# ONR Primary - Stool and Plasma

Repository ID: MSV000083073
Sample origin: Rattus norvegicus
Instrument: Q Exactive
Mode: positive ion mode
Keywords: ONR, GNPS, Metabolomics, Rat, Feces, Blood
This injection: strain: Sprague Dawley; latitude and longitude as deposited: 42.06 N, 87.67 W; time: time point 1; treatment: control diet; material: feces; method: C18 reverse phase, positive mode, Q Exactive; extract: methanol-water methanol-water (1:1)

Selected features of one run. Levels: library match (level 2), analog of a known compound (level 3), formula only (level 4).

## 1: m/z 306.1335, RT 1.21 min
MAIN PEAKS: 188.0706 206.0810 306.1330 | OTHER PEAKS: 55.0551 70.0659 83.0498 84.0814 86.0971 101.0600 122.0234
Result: Tentative composition C16H20NO5+. (p = 0.70).
Assigned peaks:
55.0551 = C4H7+
70.0659 = C4H8N+
83.0498 = C5H7O+
84.0814 = C5H10N+
86.0971 = C5H12N+
101.0600 = C5H9O2+
122.0234 = C6H4NO2+
188.0706 = C11H10NO2+
206.0810 = C11H12NO3+
306.1330 = C16H20NO5+ precursor

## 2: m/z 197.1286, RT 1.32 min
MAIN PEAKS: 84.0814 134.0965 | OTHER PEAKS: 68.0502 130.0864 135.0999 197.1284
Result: Composition C10H17N2O2+; not identified further. Class: Carboxylic acids and derivatives. (p = 1.00).
Assigned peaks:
84.0814 = C5H10N+
130.0864 = C6H12NO2+
134.0965 = C9H12N+
197.1284 = C10H17N2O2+ precursor

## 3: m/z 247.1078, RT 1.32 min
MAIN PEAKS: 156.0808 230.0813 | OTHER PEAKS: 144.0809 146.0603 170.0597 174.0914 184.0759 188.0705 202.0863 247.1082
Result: Ion C13H15N2O3+, likely [M+H]+ of C13H14N2O3; structure open. (p = 0.95).
Candidates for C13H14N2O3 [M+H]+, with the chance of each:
43% O=C(O)C1Cc2c([nH]c3ccccc23)C(CO)N1
4% 2-amino-5-(1H-indol-3-yl)-4-oxopentanoic acid, NC(CC(=O)Cc1c[nH]c2ccccc12)C(=O)O
53% none of these
Assigned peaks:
144.0809 = C10H10N+
146.0603 = C9H8NO+
156.0808 = C11H10N+
170.0597 = C11H8NO+
174.0914 = C11H12NO+
184.0759 = C12H10NO+
188.0705 = C11H10NO2+
202.0863 = C12H12NO2+
230.0813 = C13H12NO3+
247.1082 = C13H15N2O3+ precursor

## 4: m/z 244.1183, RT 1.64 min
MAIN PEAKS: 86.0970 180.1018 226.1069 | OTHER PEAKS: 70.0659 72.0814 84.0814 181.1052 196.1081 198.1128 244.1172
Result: Ion C11H18NO5+, likely [M+H]+ of C11H17NO5; structure open. (p = 0.78).
Assigned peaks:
70.0659 = C4H8N+
72.0814 = C4H10N+
84.0814 = C5H10N+
86.0970 = C5H12N+
180.1018 = C10H14NO2+
198.1128 = C10H16NO3+
226.1069 = C11H16NO4+
244.1172 = C11H18NO5+ precursor

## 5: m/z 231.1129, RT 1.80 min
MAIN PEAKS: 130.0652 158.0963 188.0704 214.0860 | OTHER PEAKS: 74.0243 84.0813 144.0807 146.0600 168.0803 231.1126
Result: [M+H]+, C13H14N2O2, CC1NC(C(=O)O)Cc2c1[nH]c1ccccc21, Tetrahydroharman-3-carboxylic acid [level 2] Regioisomers cannot be ruled out by MS2. Belongs to Harmala alkaloids.
Assigned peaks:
74.0243 = C2H4NO2+
130.0652 = C9H8N+ indolylmethyl (quinolinium)
144.0807 = C10H10N+
146.0600 = C9H8NO+
158.0963 = C11H12N+
168.0803 = C12H10N+
188.0704 = C11H10NO2+
214.0860 = C13H12NO2+
231.1126 = C13H15N2O2+ precursor

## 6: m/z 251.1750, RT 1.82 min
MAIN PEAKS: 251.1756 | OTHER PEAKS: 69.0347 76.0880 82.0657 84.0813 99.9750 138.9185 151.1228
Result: Composition C14H23N2O2+; not identified further. (p = 0.97).
Assigned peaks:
82.0657 = C5H8N+
84.0813 = C5H10N+
151.1228 = C9H15N2+
251.1756 = C14H23N2O2+ precursor

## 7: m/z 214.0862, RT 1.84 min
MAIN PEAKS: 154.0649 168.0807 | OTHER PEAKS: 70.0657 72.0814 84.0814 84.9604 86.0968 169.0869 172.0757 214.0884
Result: Composition C13H12NO2+; not identified further. (p = 0.99).
Assigned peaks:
154.0649 = C11H8N+
168.0807 = C12H10N+
172.0757 = C11H10NO+
214.0884 = C13H12NO2+ precursor

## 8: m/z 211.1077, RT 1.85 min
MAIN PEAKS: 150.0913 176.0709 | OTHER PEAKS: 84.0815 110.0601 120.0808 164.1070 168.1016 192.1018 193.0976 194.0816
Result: Composition C10H15N2O3+; not identified further. (p = 1.00).
Assigned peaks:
84.0815 = C5H10N+
110.0601 = C6H8NO+
120.0808 = C8H10N+
150.0913 = C9H12NO+
168.1016 = C9H14NO2+
176.0709 = C10H10NO2+
193.0976 = C10H13N2O2+
194.0816 = C10H12NO3+

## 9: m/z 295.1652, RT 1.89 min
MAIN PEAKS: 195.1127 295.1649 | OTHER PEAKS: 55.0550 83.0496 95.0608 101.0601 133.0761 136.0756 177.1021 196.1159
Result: Composition C15H23N2O4+; not identified further. (p = 1.00).
Assigned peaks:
55.0550 = C4H7+
83.0496 = C5H7O+
95.0608 = C5H7N2+
101.0601 = C5H9O2+
133.0761 = C8H9N2+
136.0756 = C8H10NO+
177.1021 = C10H13N2O+
195.1127 = C10H15N2O2+
295.1649 = C15H23N2O4+ precursor

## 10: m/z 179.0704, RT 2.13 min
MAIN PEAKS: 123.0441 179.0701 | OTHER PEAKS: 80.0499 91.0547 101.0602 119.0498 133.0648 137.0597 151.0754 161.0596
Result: Composition C10H11O3+; not identified further. (p = 1.00).
Assigned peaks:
91.0547 = C7H7+
119.0498 = C8H7O+
123.0441 = C7H7O2+
133.0648 = C9H9O+
137.0597 = C8H9O2+
151.0754 = C9H11O2+
161.0596 = C10H9O2+
179.0701 = C10H11O3+ precursor

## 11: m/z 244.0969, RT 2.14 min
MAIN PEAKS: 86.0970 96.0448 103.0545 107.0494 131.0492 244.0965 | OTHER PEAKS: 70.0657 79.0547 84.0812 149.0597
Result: Tentative composition C14H14NO3+. (p = 0.86).
Candidates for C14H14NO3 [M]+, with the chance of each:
30% 2-(3-hydroxypyridin-1-ium-1-yl)-3-phenylpropanoate, O=C(O)C(Cc1ccccc1)[n+]1cccc(O)c1
70% none of these
Assigned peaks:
70.0657 = C4H8N+
79.0547 = C6H7+
96.0448 = C5H6NO+
103.0545 = C8H7+
107.0494 = C7H7O+
131.0492 = C9H7O+
149.0597 = C9H9O2+
244.0965 = C14H14NO3+ precursor

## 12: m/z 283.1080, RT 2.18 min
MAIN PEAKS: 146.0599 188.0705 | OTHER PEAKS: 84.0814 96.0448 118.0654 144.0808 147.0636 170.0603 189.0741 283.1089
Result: Composition C16H15N2O3+; not identified further. (p = 0.94).
Candidates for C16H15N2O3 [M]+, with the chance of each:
23% O=C(O)C(Cc1c[nH]c2ccccc12)[n+]1cccc(O)c1 (in silico)
77% none of these
Assigned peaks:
96.0448 = C5H6NO+
118.0654 = C8H8N+
144.0808 = C10H10N+
146.0599 = C9H8NO+
170.0603 = C11H8NO+
188.0705 = C11H10NO2+
283.1089 = C16H15N2O3+ precursor

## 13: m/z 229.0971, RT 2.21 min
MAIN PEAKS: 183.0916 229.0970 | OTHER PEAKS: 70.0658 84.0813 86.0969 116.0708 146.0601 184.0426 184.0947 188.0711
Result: Tentative composition C13H13N2O2+. (p = 0.76).
Candidates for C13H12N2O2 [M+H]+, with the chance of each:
32% CC1=NC(C(=O)O)Cc2c1[nH]c1ccccc21
68% none of these
Assigned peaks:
70.0658 = C4H8N+
183.0916 = C12H11N2+
188.0711 = C11H10NO2+
229.0970 = C13H13N2O2+ precursor

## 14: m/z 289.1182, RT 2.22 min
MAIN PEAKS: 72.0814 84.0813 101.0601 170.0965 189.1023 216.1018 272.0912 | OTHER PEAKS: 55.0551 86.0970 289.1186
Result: Ion C15H17N2O4+, likely [M+H]+ of C15H16N2O4; structure open. (p = 0.90).
Candidates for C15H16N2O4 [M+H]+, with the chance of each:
27% O=C(O)CCC1NC(C(=O)O)Cc2c1[nH]c1ccccc21
73% none of these
Assigned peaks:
55.0551 = C4H7+
72.0814 = C4H10N+
84.0813 = C5H10N+
86.0970 = C5H12N+
101.0601 = C5H9O2+
170.0965 = C12H12N+
189.1023 = C11H13N2O+
216.1018 = C13H14NO2+
272.0912 = C15H14NO4+
289.1186 = C15H17N2O4+ precursor

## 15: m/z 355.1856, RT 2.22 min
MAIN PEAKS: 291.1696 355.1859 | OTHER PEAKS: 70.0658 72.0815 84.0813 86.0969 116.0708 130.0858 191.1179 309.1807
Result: Ion C17H27N2O6+; neutral C17H26N2O6, RDBE 6; structure open.
Assigned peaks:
70.0658 = C4H8N+
72.0815 = C4H10N+
84.0813 = C5H10N+
86.0969 = C5H12N+
116.0708 = C5H10NO2+
130.0858 = C6H12NO2+
191.1179 = C11H15N2O+
291.1696 = C16H23N2O3+
309.1807 = C16H25N2O4+
355.1859 = C17H27N2O6+ precursor

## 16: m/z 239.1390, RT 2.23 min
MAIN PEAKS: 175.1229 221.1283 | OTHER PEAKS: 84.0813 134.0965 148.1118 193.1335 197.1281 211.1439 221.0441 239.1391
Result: Composition C12H19N2O3+; not identified further. (p = 0.99).
Assigned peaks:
84.0813 = C5H10N+
134.0965 = C9H12N+
148.1118 = C10H14N+
175.1229 = C11H15N2+
193.1335 = C11H17N2O+
197.1281 = C10H17N2O2+
211.1439 = C11H19N2O2+
221.1283 = C12H17N2O2+
239.1391 = C12H19N2O3+ precursor

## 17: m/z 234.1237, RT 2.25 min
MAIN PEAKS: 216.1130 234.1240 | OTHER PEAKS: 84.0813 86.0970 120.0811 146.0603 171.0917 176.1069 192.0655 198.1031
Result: Tentative composition C12H16N3O2+. (p = 0.82).
Assigned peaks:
84.0813 = C5H10N+
86.0970 = C5H12N+
120.0811 = C8H10N+
146.0603 = C9H8NO+
171.0917 = C11H11N2+
176.1069 = C11H14NO+
198.1031 = C12H12N3+
216.1130 = C12H14N3O+
234.1240 = C12H16N3O2+ precursor

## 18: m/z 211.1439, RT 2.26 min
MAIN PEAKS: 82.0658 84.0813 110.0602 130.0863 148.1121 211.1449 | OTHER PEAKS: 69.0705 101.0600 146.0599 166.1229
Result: Composition C11H19N2O2+; not identified further. Class: Carboxylic acids and derivatives. (p = 1.00).
Candidates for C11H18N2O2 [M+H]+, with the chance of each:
11% NC(CCCCNC1=CC=CC1)C(=O)O (in silico)
6% NC(CCCCN1C=CC=CC1)C(=O)O (in silico)
83% none of these
Assigned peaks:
69.0705 = C5H9+
82.0658 = C5H8N+
84.0813 = C5H10N+
101.0600 = C5H9O2+
110.0602 = C6H8NO+
130.0863 = C6H12NO2+
148.1121 = C10H14N+
166.1229 = C10H16NO+
211.1449 = C11H19N2O2+ precursor

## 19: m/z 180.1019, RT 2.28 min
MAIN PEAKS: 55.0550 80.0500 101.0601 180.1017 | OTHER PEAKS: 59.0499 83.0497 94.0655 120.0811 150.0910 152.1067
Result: Composition C10H14NO2+; not identified further. (p = 1.00).
Assigned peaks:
55.0550 = C4H7+
59.0499 = C3H7O+
80.0500 = C5H6N+
83.0497 = C5H7O+
94.0655 = C6H8N+
101.0601 = C5H9O2+
120.0811 = C8H10N+
150.0910 = C9H12NO+
152.1067 = C9H14NO+
180.1017 = C10H14NO2+ precursor

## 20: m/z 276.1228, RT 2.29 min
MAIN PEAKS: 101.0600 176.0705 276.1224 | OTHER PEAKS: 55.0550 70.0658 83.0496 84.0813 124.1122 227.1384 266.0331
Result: Composition C15H18NO4+; not identified further. (p = 0.99).
Assigned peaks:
55.0550 = C4H7+
70.0658 = C4H8N+
83.0496 = C5H7O+
84.0813 = C5H10N+
101.0600 = C5H9O2+
124.1122 = C8H14N+
176.0705 = C10H10NO2+
276.1224 = C15H18NO4+ precursor
